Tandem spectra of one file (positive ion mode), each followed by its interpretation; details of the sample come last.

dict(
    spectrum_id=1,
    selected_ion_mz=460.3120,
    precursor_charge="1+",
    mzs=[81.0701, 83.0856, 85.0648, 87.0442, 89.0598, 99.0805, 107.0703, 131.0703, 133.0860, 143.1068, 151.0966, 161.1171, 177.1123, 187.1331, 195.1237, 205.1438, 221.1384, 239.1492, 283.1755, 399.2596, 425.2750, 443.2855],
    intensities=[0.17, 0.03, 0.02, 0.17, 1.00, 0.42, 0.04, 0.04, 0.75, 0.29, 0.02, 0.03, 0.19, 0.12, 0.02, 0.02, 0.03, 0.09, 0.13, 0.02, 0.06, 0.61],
    label=["C6H9+", "", "", "C4H7O2+", "C4H9O2+", "C6H11O+", "C4H11O3+", "", "C6H13O3+", "C8H15O2+", "", "", "C8H17O4+", "C10H19O3+", "", "", "", "C10H23O6+", "C12H27O7+", "", "C20H41O9+ loss of H2O + NH3", "C20H43O10+ loss of NH3"]
)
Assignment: Ion C20H46NO10+, likely [M+NH4]+ of C20H42O10; structure open. Likely class: Organooxygen compounds. Retention 293 s.

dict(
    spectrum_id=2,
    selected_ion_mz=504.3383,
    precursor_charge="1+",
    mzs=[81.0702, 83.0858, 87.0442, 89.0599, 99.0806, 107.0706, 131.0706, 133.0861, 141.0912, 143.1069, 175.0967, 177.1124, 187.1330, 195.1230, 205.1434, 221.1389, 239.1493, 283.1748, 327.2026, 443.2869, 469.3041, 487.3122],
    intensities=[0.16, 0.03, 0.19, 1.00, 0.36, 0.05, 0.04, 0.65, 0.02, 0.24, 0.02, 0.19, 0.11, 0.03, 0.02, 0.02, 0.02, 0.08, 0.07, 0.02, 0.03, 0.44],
    label=["C6H9+", "", "C4H7O2+", "C4H9O2+", "C6H11O+", "C4H11O3+", "", "C6H13O3+", "", "C8H15O2+", "", "C8H17O4+", "C10H19O3+", "", "", "", "", "C12H27O7+", "C14H31O8+", "", "", "C22H47O11+ loss of NH3"]
)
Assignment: Ion C22H50NO11+, likely [M+NH4]+ of C22H46O11; structure open. Likely class: Organooxygen compounds. Retention 303 s.

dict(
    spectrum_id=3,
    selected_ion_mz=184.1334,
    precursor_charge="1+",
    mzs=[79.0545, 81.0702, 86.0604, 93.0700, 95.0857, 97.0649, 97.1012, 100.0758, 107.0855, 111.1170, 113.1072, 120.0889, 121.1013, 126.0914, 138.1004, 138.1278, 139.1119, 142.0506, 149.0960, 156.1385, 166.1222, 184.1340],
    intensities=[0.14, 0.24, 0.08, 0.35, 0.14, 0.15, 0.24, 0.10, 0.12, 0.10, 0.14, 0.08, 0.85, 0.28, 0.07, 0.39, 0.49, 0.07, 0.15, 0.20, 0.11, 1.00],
    label=["C6H7+", "C6H9+", "C4H8NO+ loss of C6H10O", "C7H9+ loss of C3H9NO2", "C7H11+ loss of C3H7NO2", "C6H9O+ loss of C4H9NO", "C7H13+ loss of C3H5NO2", "C5H10NO+ loss of C5H8O", "C8H11+ loss of C2H7NO2", "C8H15+ loss of C2H3NO2", "", "", "C9H13+ loss of CH5NO2", "C7H12NO+ loss of C3H6O", "", "C9H16N+ loss of CH2O2", "C9H15O+ loss of CH3NO", "", "C10H13O+ loss of H2O + NH3", "C9H18NO+ loss of CO", "C10H16NO+ loss of H2O", "C10H18NO2+ (precursor)"]
)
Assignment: Composition C10H18NO2+; not identified further. Retention 305 s.

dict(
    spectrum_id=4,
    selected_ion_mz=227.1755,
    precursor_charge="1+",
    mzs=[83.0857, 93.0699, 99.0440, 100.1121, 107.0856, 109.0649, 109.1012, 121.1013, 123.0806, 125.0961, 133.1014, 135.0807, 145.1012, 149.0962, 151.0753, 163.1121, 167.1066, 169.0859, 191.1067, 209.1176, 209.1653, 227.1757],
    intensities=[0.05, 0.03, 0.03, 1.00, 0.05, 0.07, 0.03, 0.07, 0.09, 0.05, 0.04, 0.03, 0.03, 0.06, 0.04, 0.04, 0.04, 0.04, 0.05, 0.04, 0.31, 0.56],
    label=["C6H11+", "", "", "C6H14N+", "C8H11+", "C7H9O+", "", "C9H13+", "C8H11O+", "C8H13O+", "C10H13+ loss of C2H10N2O2", "", "", "C10H13O+ loss of C2H10N2O", "", "", "C10H15O2+ loss of C2H8N2", "", "", "", "C12H21N2O+ loss of H2O", "C12H23N2O2+ (precursor)"]
)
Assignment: Composition C12H23N2O2+; not identified further. Retention 306 s.

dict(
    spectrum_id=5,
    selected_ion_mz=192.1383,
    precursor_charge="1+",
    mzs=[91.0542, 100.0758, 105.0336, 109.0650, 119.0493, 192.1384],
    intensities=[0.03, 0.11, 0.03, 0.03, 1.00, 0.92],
    label=["", "C5H10NO+ loss of C7H8", "", "", "C8H7O+ loss of C4H11N", "C12H18NO+ (precursor)"]
)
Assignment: DEET, CCN(CC)C(=O)c1cccc(C)c1; C12H17NO, [M+H]+. No standard was run. Likely class: Benzene and substituted derivatives. Retention 310 s.
Structure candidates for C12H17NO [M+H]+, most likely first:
- DEET, CCN(CC)C(=O)c1cccc(C)c1 (94%)
- not listed (6%)

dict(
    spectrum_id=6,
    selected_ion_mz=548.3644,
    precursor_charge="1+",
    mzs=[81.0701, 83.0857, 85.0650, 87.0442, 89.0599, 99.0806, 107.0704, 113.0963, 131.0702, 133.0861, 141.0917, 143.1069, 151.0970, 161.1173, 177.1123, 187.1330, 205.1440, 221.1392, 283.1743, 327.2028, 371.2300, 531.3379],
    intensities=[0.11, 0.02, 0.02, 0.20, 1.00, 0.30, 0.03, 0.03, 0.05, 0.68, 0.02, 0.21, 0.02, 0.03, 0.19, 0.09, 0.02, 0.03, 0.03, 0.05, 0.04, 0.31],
    label=["C6H9+", "", "", "C4H7O2+", "C4H9O2+", "C6H11O+", "", "", "C6H11O3+", "C6H13O3+", "", "C8H15O2+", "", "", "C8H17O4+", "C10H19O3+", "", "", "", "", "", "C24H51O12+ loss of NH3"]
)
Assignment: Ion C24H54NO12+, likely [M+NH4]+ of C24H50O12; structure open. Likely class: Organooxygen compounds. Retention 312 s.

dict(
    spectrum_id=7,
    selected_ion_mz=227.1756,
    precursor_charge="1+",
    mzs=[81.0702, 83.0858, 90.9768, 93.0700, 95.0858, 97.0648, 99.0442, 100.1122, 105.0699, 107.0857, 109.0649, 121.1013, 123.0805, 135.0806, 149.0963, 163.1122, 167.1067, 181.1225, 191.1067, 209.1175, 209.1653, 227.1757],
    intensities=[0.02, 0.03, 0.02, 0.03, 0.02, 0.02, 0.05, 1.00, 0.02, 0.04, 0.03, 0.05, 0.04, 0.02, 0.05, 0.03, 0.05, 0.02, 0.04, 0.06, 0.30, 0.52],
    label=["", "", "", "", "", "", "C5H7O2+", "C6H14N+", "", "", "", "C9H13+", "", "", "C10H13O+ loss of C2H10N2O", "", "C10H15O2+ loss of C2H8N2", "", "", "", "C12H21N2O+ loss of H2O", "C12H23N2O2+ (precursor)"]
)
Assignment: Composition C12H23N2O2+; not identified further. Retention 313 s.

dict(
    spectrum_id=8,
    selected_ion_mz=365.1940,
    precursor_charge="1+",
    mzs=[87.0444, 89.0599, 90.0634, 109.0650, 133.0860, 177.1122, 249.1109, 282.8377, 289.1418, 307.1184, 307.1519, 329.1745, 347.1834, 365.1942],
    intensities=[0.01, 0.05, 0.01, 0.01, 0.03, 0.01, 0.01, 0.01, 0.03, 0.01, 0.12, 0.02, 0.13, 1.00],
    label=["C4H7O2+", "C4H9O2+", "", "C7H9O+", "C6H13O3+", "C8H17O4+", "C12H18NaO4+", "", "C15H22NaO4+ loss of C3H8O2", "", "C15H24NaO5+ loss of C3H6O", "", "C18H28NaO5+ loss of H2O", "C18H30NaO6+ (precursor)"]
)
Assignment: Ion C18H30NaO6+, likely [M+Na]+ of C18H30O6; structure open. Retention 313 s.
Structure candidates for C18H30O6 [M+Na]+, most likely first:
- 2,3-Dinor-TXB2 (LMFA03030003), CCCCCC(O)C=CC1OC(O)CC(O)C1CC=CCC(=O)O (6%)
- 2,3-Dinor-6-keto-prostaglandin F1 a, CCCCCC(O)C=CC1C(O)CC(O)C1CC(=O)CCC(=O)O (5%)
- not listed (89%)

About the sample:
Source given for the study: environmental samples
MS platform: Q Exactive
Study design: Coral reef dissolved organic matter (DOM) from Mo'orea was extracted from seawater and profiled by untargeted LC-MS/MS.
Method: Q Exactive LC-MS/MS, PPL extract
Material: seawater DOM (PPL extract)
Setting: coral reef, Mo'orea
Data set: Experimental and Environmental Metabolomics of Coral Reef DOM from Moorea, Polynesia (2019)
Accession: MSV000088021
